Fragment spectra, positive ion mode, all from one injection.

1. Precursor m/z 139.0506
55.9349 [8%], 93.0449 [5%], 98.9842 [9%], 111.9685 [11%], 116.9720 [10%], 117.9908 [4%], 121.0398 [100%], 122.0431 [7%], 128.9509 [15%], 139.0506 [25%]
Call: Likely formula C6H6N2O2 ([M+H]+, ion C6H7N2O2+). Eluted at 44 s.
Annotated peaks: m/z 139.0506 C6H7N2O2+ (precursor) | m/z 121.0398 C6H5N2O+ (H2O lost) | m/z 93.0449 C5H5N2+ (CH2O2 lost)
Candidates for C6H6N2O2 [M+H]+, with the chance of each: 0.26 Urocanic acid, O=C(O)C=Cc1cnc[nH]1 | 0.10 2-aminonicotinic acid, Nc1ncccc1C(=O)O | 0.64 none of these

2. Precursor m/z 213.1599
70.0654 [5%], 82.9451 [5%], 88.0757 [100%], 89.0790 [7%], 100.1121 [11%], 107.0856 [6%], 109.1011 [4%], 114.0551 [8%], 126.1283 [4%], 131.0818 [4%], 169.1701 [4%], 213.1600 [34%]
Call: Likely formula C11H20N2O2 ([M+H]+, ion C11H21N2O2+). Eluted at 245 s.
Annotated peaks: m/z 213.1600 C11H21N2O2+ (precursor) | m/z 169.1701 C10H21N2+ (CO2 lost) | m/z 131.0818 C5H11N2O2+ (C6H10 lost) | m/z 126.1283 C8H16N+ (C3H5NO2 lost) | m/z 114.0551 C5H8NO2+ (C6H13N lost) | m/z 109.1011 C8H13+ (C3H8N2O2 lost) | m/z 107.0856 C8H11+ (C3H10N2O2 lost) | m/z 100.1121 C6H14N+ (C5H7NO2 lost) | m/z 88.0757 C4H10NO+ (C7H11NO lost) | m/z 70.0654 C4H8N+ (C7H13NO2 lost)

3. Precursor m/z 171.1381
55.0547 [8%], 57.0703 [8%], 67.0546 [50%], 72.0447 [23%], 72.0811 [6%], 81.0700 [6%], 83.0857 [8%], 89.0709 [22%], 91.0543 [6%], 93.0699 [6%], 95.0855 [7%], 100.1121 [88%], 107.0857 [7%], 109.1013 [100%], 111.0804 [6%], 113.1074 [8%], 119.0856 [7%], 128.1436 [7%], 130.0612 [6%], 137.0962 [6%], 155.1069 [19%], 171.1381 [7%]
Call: Likely formula C10H18O2 ([M+H]+, ion C10H19O2+). Eluted at 422 s.
Annotated peaks: m/z 171.1381 C10H19O2+ (precursor) | m/z 155.1069 C9H15O2+ (CH4 lost) | m/z 137.0962 C9H13O+ (CH6O lost) | m/z 119.0856 C9H11+ (CH8O2 lost) | m/z 111.0804 C7H11O+ (C3H8O lost) | m/z 109.1013 C8H13+ (C2H6O2 lost) | m/z 107.0857 C8H11+ (C2H8O2 lost) | m/z 95.0855 C7H11+ (C3H8O2 lost) | m/z 93.0699 C7H9+ (C3H10O2 lost) | m/z 91.0543 C7H7+ (C3H12O2 lost) | m/z 83.0857 C6H11+ (C4H8O2 lost) | m/z 81.0700 C6H9+ (C4H10O2 lost) | m/z 67.0546 C5H7+ (C5H12O2 lost) | m/z 57.0703 C4H9+ (C6H10O2 lost) | m/z 55.0547 C4H7+ (C6H12O2 lost)
Candidates for C10H18O2 [M+H]+, with the chance of each: 0.34 Citronellic acid, CC(C)=CCCC(C)CC(=O)O | 0.05 Multistriatin, CCC12OCC(O1)C(C)CC2C | 0.04 delta-Decalactone, CCCCCC1CCCC(=O)O1 | 0.57 none of these

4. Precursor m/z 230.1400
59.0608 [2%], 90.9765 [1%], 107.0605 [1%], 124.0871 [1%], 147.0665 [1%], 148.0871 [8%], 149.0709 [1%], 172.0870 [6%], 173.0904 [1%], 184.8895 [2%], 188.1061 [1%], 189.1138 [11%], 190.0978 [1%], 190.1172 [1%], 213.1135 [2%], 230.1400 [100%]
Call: Composition C12H16N5+; not identified further. Likely class: Diazines. Eluted at 518 s.
Annotated peaks: m/z 230.1400 C12H16N5+ (precursor) | m/z 213.1135 C12H13N4+ (NH3 lost) | m/z 189.1138 C10H13N4+ (C2H3N lost) | m/z 172.0870 C10H10N3+ (C2H6N2 lost) | m/z 148.0871 C8H10N3+ (C4H6N2 lost) | m/z 147.0665 C7H7N4+ (C5H9N lost) | m/z 124.0871 C6H10N3+ (C6H6N2 lost) | m/z 107.0605 C6H7N2+ (C6H9N3 lost) | m/z 59.0608 C2H7N2+ (C10H9N3 lost)

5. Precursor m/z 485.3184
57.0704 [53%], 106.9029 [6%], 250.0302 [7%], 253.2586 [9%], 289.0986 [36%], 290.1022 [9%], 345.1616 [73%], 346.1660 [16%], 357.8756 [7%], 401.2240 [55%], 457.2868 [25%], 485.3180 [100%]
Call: Likely formula C30H45O3P ([M+H]+, ion C30H46O3P+). Eluted at 488 s.
Annotated peaks: m/z 485.3180 C30H46O3P+ (precursor) | m/z 457.2868 C28H42O3P+ (C2H4 lost) | m/z 401.2240 C24H34O3P+ (C6H12 lost) | m/z 345.1616 C20H26O3P+ (C10H20 lost) | m/z 289.0986 C16H18O3P+ (C14H28 lost) | m/z 57.0704 C4H9+
Candidates for C30H45O3P [M+H]+, with the chance of each: 0.19 CCOp1oc2c(C(C)(C)C)cc(C(C)(C)C)cc2c2cc(C(C)(C)C)cc(C(C)(C)C)c2o1 | 0.81 none of these

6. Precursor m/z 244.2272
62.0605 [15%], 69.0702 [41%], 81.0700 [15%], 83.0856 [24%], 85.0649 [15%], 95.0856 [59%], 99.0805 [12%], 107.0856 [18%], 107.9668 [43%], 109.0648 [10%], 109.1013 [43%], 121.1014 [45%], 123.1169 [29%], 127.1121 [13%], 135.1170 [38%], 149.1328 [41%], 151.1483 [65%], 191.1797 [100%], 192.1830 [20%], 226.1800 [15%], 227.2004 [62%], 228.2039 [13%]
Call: Composition C14H30NO2+; not identified further. Eluted at 355 s.
Annotated peaks: m/z 227.2004 C14H27O2+ (NH3 lost) | m/z 191.1797 C14H23+ (2 H2O + NH3 lost) | m/z 151.1483 C11H19+ (C3H11NO2 lost) | m/z 149.1328 C11H17+ (C3H13NO2 lost) | m/z 127.1121 C8H15O+ (C6H15NO lost) | m/z 123.1169 C9H15+ (C5H15NO2 lost) | m/z 121.1014 C9H13+ (C5H17NO2 lost) | m/z 109.1013 C8H13+ (C6H17NO2 lost) | m/z 109.0648 C7H9O+ (C7H21NO lost) | m/z 107.0856 C8H11+ (C6H19NO2 lost) | m/z 99.0805 C6H11O+ (C8H19NO lost) | m/z 95.0856 C7H11+ (C7H19NO2 lost) | m/z 85.0649 C5H9O+ (C9H21NO lost) | m/z 83.0856 C6H11+ (C8H19NO2 lost) | m/z 81.0700 C6H9+ (C8H21NO2 lost) | m/z 69.0702 C5H9+ (C9H21NO2 lost)

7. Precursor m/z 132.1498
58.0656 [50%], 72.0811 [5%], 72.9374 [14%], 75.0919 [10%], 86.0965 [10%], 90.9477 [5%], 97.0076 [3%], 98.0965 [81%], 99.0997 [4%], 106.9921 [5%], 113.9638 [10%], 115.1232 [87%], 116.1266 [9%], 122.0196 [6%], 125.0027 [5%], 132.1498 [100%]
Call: Composition C6H18N3+; not identified further. Eluted at 32 s.
Annotated peaks: m/z 132.1498 C6H18N3+ (precursor) | m/z 115.1232 C6H15N2+ (NH3 lost) | m/z 86.0965 C5H12N+ (CH6N2 lost) | m/z 75.0919 C3H11N2+ (C3H7N lost) | m/z 72.0811 C4H10N+ (C2H8N2 lost) | m/z 58.0656 C3H8N+ (C3H10N2 lost)

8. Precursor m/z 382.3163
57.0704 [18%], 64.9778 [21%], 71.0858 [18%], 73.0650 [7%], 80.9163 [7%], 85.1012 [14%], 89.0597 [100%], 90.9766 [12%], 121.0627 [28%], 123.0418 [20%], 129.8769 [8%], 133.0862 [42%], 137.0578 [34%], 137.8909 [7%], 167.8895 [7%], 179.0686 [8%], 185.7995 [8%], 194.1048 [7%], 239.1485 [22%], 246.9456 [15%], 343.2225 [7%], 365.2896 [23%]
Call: Likely formula C19H40O6 ([M+NH4]+, ion C19H44NO6+). Likely class: Organooxygen compounds. Eluted at 363 s.
Annotated peaks: m/z 365.2896 C19H41O6+ (NH3 lost) | m/z 239.1485 C10H23O6+ (C9H21N lost) | m/z 133.0862 C6H13O3+ | m/z 89.0597 C4H9O2+ | m/z 85.1012 C6H13+ | m/z 73.0650 C4H9O+ | m/z 71.0858 C5H11+ | m/z 57.0704 C4H9+
Candidates for C19H40O6 [M+NH4]+, with the chance of each: 0.41 3,6,9,12,15-Pentaoxatetracosan-1-ol, CCCCCCCCCOCCOCCOCCOCCOCCO | 0.12 CCC(C)CCCCCOCCOCCOCCOCCOCCO | 0.06 CC(C)CCCCCCOCCOCCOCCOCCOCCO | 0.04 CCCC(C)CCCCOCCOCCOCCOCCOCCO | 0.03 CCCCCC(C)CCOCCOCCOCCOCCOCCO | 0.34 none of these

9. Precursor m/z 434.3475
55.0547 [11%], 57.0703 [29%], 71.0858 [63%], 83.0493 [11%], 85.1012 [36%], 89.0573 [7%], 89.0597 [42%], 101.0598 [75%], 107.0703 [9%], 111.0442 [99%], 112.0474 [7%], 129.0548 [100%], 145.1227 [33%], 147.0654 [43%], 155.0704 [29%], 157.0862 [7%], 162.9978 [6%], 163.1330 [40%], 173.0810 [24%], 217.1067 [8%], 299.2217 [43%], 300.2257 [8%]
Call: Likely formula C23H44O6 ([M+NH4]+, ion C23H48NO6+). Likely class: Fatty Acyls. Eluted at 455 s.
Annotated peaks: m/z 217.1067 C10H17O5+ | m/z 173.0810 C8H13O4+ | m/z 163.1330 C8H19O3+ | m/z 157.0862 C8H13O3+ | m/z 155.0704 C8H11O3+ | m/z 147.0654 C6H11O4+ | m/z 145.1227 C8H17O2+ | m/z 129.0548 C6H9O3+ | m/z 111.0442 C6H7O2+ | m/z 107.0703 C4H11O3+ | m/z 101.0598 C5H9O2+ | m/z 85.1012 C6H13+ | m/z 83.0493 C5H7O+ | m/z 71.0858 C5H11+ | m/z 57.0703 C4H9+ | m/z 55.0547 C4H7+
Candidates for C23H44O6 [M+NH4]+, with the chance of each: 0.17 CCCCCCCCCOC(=O)CCCCC(=O)OCCOCCOCCCC (in silico) | 0.83 none of these

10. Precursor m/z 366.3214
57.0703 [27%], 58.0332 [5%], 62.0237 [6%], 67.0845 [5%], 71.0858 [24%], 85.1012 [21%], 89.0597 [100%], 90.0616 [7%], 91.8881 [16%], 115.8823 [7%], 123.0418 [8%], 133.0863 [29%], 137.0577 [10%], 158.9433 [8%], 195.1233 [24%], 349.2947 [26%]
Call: Likely formula C19H40O5 ([M+NH4]+, ion C19H44NO5+). Likely class: Organooxygen compounds. Eluted at 405 s.
Annotated peaks: m/z 349.2947 C19H41O5+ (NH3 lost) | m/z 195.1233 C8H19O5+ (C11H25N lost) | m/z 85.1012 C6H13+ | m/z 71.0858 C5H11+ | m/z 57.0703 C4H9+
Candidates for C19H40O5 [M+NH4]+, with the chance of each: 0.50 2-[2-[2-(2-undecoxyethoxy)ethoxy]ethoxy]ethanol, CCCCCCCCCCCOCCOCCOCCOCCO | 0.04 2-[2-[2-[2-(9-methyldecoxy)ethoxy]ethoxy]ethoxy]ethanol, CC(C)CCCCCCCCOCCOCCOCCOCCO | 0.46 none of these

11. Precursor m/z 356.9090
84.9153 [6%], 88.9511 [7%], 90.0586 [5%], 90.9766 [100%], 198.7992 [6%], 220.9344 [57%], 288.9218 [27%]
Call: Unassigned. Eluted at 290 s.

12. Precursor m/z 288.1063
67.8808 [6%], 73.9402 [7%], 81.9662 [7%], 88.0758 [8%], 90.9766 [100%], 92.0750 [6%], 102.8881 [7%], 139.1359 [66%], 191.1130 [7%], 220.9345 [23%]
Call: No confident match or formula. Eluted at 376 s.

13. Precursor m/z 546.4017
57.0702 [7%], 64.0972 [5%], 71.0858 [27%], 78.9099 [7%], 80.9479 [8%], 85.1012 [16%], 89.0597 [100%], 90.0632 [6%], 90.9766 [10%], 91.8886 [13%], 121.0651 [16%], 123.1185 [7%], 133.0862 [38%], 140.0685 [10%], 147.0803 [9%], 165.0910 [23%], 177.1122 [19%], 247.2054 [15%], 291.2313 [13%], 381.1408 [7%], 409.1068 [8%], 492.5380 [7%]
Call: Likely formula C29H52O8 ([M+NH4]+, ion C29H56NO8+). Eluted at 408 s.
Annotated peaks: m/z 291.2313 C19H31O2+ | m/z 247.2054 C17H27O+ | m/z 165.0910 C10H13O2+ | m/z 147.0803 C10H11O+ | m/z 121.0651 C8H9O+ | m/z 85.1012 C6H13+ | m/z 71.0858 C5H11+ | m/z 57.0702 C4H9+
Candidates for C29H52O8 [M+NH4]+, with the chance of each: 0.49 CCCCCCCCCc1ccc(OCCOCCOCCOCCOCCOCCOCCO)cc1 | 0.06 CCCCCCC(C)(C)c1ccc(OCCOCCOCCOCCOCCOCCOCCO)cc1 | 0.05 CCC(C)CCC(CC)c1ccc(OCCOCCOCCOCCOCCOCCOCCO)cc1 | 0.03 CC(C)CCCCCCc1ccc(OCCOCCOCCOCCOCCOCCOCCO)cc1 | 0.37 none of these

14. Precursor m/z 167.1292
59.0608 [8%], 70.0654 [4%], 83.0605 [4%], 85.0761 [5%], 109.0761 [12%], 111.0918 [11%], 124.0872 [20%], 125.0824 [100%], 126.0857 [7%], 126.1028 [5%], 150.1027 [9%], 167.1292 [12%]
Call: Composition C8H15N4+; not identified further. Eluted at 459 s.
Annotated peaks: m/z 167.1292 C8H15N4+ (precursor) | m/z 150.1027 C8H12N3+ (NH3 lost) | m/z 126.1028 C6H12N3+ (C2H3N lost) | m/z 125.0824 C5H9N4+ (C3H6 lost) | m/z 124.0872 C6H10N3+ (C2H5N lost) | m/z 111.0918 C6H11N2+ (C2H4N2 lost) | m/z 109.0761 C6H9N2+ (C2H6N2 lost) | m/z 85.0761 C4H9N2+ (C4H6N2 lost) | m/z 83.0605 C4H7N2+ (C4H8N2 lost) | m/z 70.0654 C4H8N+ (C4H7N3 lost) | m/z 59.0608 C2H7N2+ (C6H8N2 lost)

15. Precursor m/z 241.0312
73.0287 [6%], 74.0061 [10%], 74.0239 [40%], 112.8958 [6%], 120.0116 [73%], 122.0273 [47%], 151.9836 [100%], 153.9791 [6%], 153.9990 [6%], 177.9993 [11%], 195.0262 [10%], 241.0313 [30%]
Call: Putatively Cystine (C6H12N2O4S2, [M+H]+): O=C(O)C(N)CSSCC(N)C(=O)O. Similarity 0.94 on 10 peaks. Eluted at 38 s.
Annotated peaks: m/z 241.0313 C6H13N2O4S2+ (precursor) | m/z 195.0262 C5H11N2O2S2+ (CH2O2 lost) | m/z 177.9993 C5H8NO2S2+ (CH5NO2 lost) | m/z 153.9990 C3H8NO2S2+ (C3H5NO2 lost) | m/z 151.9836 C3H6NO2S2+ (C3H7NO2 lost) | m/z 122.0273 C3H8NO2S+ (C3H5NO2S lost) | m/z 120.0116 C3H6NO2S+ (C3H7NO2S lost) | m/z 74.0239 C2H4NO2+ (C4H9NO2S2 lost) | m/z 74.0061 C2H4NS+ (C4H9NO4S lost) | m/z 73.0287 C3H5O2+ (C3H8N2O2S2 lost)

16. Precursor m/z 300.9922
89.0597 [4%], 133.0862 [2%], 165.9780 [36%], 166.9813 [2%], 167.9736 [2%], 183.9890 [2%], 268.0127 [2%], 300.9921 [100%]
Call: Likely formula C14H8N2S3 ([M+H]+, ion C14H9N2S3+). Eluted at 406 s.
Annotated peaks: m/z 300.9921 C14H9N2S3+ (precursor) | m/z 165.9780 C7H4NS2+ (C7H5NS lost)
Candidates for C14H8N2S3 [M+H]+, with the chance of each: 0.23 2-(1,3-benzothiazol-2-ylsulfanyl)-1,3-benzothiazole, c1ccc2sc(Sc3nc4ccccc4s3)nc2c1 | 0.08 1-isothiocyanato-4-(4-isothiocyanatophenyl)sulfanylbenzene, S=C=Nc1ccc(Sc2ccc(N=C=S)cc2)cc1 | 0.69 none of these

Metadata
Acquired on: Q Exactive
Study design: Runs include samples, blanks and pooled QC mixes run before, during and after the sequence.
Study: Laboratory UC Berkeley Metabolomics
